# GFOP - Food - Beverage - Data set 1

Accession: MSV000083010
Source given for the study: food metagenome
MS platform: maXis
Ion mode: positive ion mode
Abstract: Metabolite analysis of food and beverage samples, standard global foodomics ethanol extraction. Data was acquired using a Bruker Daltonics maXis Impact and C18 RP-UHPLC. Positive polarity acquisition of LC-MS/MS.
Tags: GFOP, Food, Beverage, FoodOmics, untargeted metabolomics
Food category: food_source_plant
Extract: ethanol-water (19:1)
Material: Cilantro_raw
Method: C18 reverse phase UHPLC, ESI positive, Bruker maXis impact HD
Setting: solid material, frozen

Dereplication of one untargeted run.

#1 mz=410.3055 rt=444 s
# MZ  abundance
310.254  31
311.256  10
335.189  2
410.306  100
The ion is C27H40NO2+. Confidence 0.94.

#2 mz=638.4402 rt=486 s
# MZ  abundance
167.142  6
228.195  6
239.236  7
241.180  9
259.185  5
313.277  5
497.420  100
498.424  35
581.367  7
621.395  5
The ion is C32H65NO9P+. Likely class: Glycerophospholipids. Confidence 1.00.

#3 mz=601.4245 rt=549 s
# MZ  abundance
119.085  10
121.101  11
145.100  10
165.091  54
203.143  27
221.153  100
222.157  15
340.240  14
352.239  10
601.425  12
The ion is C40H57O4+. Likely class: Prenol lipids. Confidence 1.00.

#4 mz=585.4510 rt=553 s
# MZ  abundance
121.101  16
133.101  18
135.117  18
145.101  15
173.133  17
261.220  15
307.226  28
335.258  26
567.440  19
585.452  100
Tentative composition C37H61O5+.

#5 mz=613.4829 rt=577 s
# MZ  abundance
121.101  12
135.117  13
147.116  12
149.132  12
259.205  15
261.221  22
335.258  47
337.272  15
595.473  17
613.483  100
The ion is C39H65O5+. Likely class: Glycerolipids. Confidence 1.00.

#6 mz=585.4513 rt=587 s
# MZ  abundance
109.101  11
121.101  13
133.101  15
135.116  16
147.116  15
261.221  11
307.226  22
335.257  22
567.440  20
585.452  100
The ion is C37H61O5+. Confidence 1.00.

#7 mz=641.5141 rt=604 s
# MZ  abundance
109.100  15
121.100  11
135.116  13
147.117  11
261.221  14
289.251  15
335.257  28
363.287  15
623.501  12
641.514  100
Likely formula C41H68O5 ([M+H]+, ion C41H69O5+). Likely class: Glycerolipids. Confidence 0.97.

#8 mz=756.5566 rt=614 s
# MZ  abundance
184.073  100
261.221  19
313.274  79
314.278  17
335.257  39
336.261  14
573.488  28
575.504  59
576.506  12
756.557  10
phosphatidylcholine; PC 34:3; C42H78NO8P; [M+H]+.
